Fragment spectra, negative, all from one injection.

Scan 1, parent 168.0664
73.0588 147
87.0091 306 C3H3O3-
122.0611 547 C7H8NO-
122.9565 122
125.0191 186
138.0558 335 C7H8NO2-
150.0563 999 C8H8NO2-
166.0513 339
168.0666 299 precursor
Interpretation: Composition C8H10NO3-; not identified further. tR 9.6 min. Energy setting: 40.

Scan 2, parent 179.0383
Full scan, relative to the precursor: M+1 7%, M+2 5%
59.0138 999 C2H3O2-
61.0179 37
71.0139 138 C3H3O2-
73.0297 60 C3H5O2-
85.0299 40
89.0248 149 C3H5O3-
90.9126 22
99.0062 165
101.0244 128 C4H5O3-
Interpretation: Likely formula C6H12O4S ([M-H]-, ion C6H11O4S-). Likely class: Organooxygen compounds. tR 10.7 min. Energy setting: 40.
Candidates for C6H12O4S [M-H]-, with the chance of each: S5-methyl-5-thio-ribose, CSCC1OC(O)C(O)C1O, p=0.22; 2-(hydroxymethyl)-5-methylsulfanyloxolane-3,4-diol, CSC1OC(CO)C(O)C1O, p=0.12; 2-(hydroxymethyl)-5-sulfanyloxane-3,4-diol, OCC1OCC(S)C(O)C1O, p=0.03; 2-(sulfanylmethyl)oxane-3,4,5-triol, OC1COC(CS)C(O)C1O (in silico), p=0.03; other, p=0.60

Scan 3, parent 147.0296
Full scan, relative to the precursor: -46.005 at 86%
57.0344 170 C3H5O-
85.0300 391 C4H5O2-
101.0245 147 C4H5O3-
103.0399 258 C4H7O3-
129.0195 999 C5H5O4-
131.0702 55
147.0300 165 precursor
Interpretation: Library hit: 2-Hydroxyglutaric acid; C5H8O5; [M-H]-; O=C(O)C(O)CCC(=O)O. Alternative with the same formula: 3-Hydroxyglutaric acid (O=C(O)CC(O)CC(=O)O). Belongs to Organic acids and derivatives > Hydroxy acids and derivatives. tR 10.8 min. Energy setting: 40.

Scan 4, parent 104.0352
56.9834 64
72.0093 715 C2H2NO2-
74.0249 999 C2H4NO2-
104.0353 719 precursor
Interpretation: Likely formula C3H7NO3 ([M-H]-, ion C3H6NO3-). tR 10.9 min. Energy setting: 40.
Candidates for C3H7NO3 [M-H]-, with the chance of each: SERINE, NC(CO)C(=O)O, p=0.48; 2,3-dihydroxypropanamide, NC(=O)C(O)CO, p=0.10; other, p=0.42

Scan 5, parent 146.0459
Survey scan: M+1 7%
102.0561 999 C4H8NO2-
128.0355 569 C5H6NO3-
146.0462 253 precursor
Interpretation: Likely formula C5H9NO4 ([M-H]-, ion C5H8NO4-). tR 11.1 min. Energy setting: 40.
Candidates for C5H9NO4 [M-H]-, with the chance of each: glutamic acid, NC(CCC(=O)O)C(=O)O, p=0.14; threo-beta-Methylaspartic acid, CC(C(=O)O)C(N)C(=O)O, p=0.06; 3-Aminopentanedioic acid, NC(CC(=O)O)CC(=O)O, p=0.03; other, p=0.77

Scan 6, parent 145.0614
61.0180 23
84.0458 28
102.0560 999 C4H8NO2-
109.0413 22
127.0513 47 C5H7N2O2-
128.0355 673 C5H6NO3-
145.0620 32 precursor
Interpretation: Composition C5H9N2O3-; not identified further. Likely class: Carboxylic acids and derivatives. tR 11.2 min. Energy setting: 40.

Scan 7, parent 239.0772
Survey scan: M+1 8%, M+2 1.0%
59.0137 999 C2H3O2-
61.0180 146
71.0141 46 C3H3O2-
87.0090 85 C3H3O3-
89.0247 46 C3H5O3-
101.0245 60 C4H5O3-
161.0459 92 C6H9O5-
163.0501 124
179.0564 101 C6H11O6-
181.0600 375
Interpretation: Composition C8H15O8-; not identified further. tR 11.4 min. Energy setting: 40.
Candidates, with the chance of each: myo-Inositol, OC1C(O)C(O)C(O)C(O)C1O as [M+CH3COO]-, p=0.38; [(2R,3S,4R,5R)-1,2,3,4,5,6-hexahydroxyhexyl] acetate, CC(=O)OC(O)C(O)C(O)C(O)C(O)CO as [M-H]-, p=0.04; other, p=0.58

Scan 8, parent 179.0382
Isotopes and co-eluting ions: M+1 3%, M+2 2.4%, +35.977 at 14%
59.0137 999 C2H3O2-
60.0172 34
61.0179 28
71.0140 121 C3H3O2-
73.0296 50 C3H5O2-
85.0298 41 C4H5O2-
89.0247 170 C3H5O3-
99.0063 78
101.0244 161 C4H5O3-
163.0619 28
Interpretation: Likely formula C6H12O4S ([M-H]-, ion C6H11O4S-). Likely class: Organooxygen compounds. tR 11.5 min. Energy setting: 40.
Candidates for C6H12O4S [M-H]-, with the chance of each: S5-methyl-5-thio-ribose, CSCC1OC(O)C(O)C1O, p=0.22; 2-(hydroxymethyl)-5-methylsulfanyloxolane-3,4-diol, CSC1OC(CO)C(O)C1O, p=0.12; 2-(hydroxymethyl)-5-sulfanyloxane-3,4-diol, OCC1OCC(S)C(O)C1O, p=0.03; 2-(sulfanylmethyl)oxane-3,4,5-triol, OC1COC(CS)C(O)C1O (in silico), p=0.03; other, p=0.60

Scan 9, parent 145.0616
74.0249 232 C2H4NO2-
83.0507 172
84.0458 275 C4H6NO-
87.0090 598 C3H3O3-
102.0560 371 C4H8NO2-
109.0409 391 C5H5N2O-
125.0357 122
127.0515 999 C5H7N2O2-
128.0353 774 C5H6NO3-
145.0621 554 precursor
Interpretation: Composition C5H9N2O3-; not identified further. Likely class: Carboxylic acids and derivatives. tR 11.6 min. Energy setting: 40.

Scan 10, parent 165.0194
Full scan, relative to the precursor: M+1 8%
75.0089 38
121.0296 999 C7H5O2-
165.0195 49 precursor
Interpretation: Likely formula C8H6O4 ([M-H]-, ion C8H5O4-). tR 12.5 min. Energy setting: 40.

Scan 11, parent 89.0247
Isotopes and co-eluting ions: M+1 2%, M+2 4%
59.0137 51 C2H3O2-
60.9930 175 CHO3-
71.0136 29 C3H3O2-
89.0247 999 precursor
Interpretation: Composition C3H5O3-; not identified further. Possibly formed in the source. tR 12.5 min. Energy setting: 40.

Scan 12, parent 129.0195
57.0344 48 C3H5O-
59.0138 89 C2H3O2-
85.0299 999 C4H5O2-
85.0664 206
88.0407 83
111.0452 62
129.0194 96 precursor
Interpretation: Likely formula C5H6O4 ([M-H]-, ion C5H5O4-). tR 12.7 min. Energy setting: 40.
Candidates for C5H6O4 [M-H]-, with the chance of each: Itaconic acid, C=C(CC(=O)O)C(=O)O, p=0.20; 3-hydroxy-4-oxopent-2-enoic acid, CC(=O)C(O)=CC(=O)O, p=0.04; other, p=0.76

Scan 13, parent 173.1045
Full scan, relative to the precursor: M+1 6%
131.0828 999 C5H11N2O2-
154.9476 234
156.0781 21
173.1043 31 precursor
Interpretation: Arginine, NC(N)=NCCCC(N)C(=O)O; C6H14N4O2, [M-H]-. No standard was run. Likely class: Carboxylic acids and derivatives. tR 14.7 min. Energy setting: 40.
Candidates for C6H14N4O2 [M-H]-, with the chance of each: Arginine, NC(N)=NCCCC(N)C(=O)O, p=0.91; other, p=0.09

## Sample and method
Source: Mus musculus
MS platform: Thermo Q Exactive Plus Orbitrap
This injection: genotype: ApoE knockout; treatment: untreated; material: bone marrow-derived macrophages
Dataset: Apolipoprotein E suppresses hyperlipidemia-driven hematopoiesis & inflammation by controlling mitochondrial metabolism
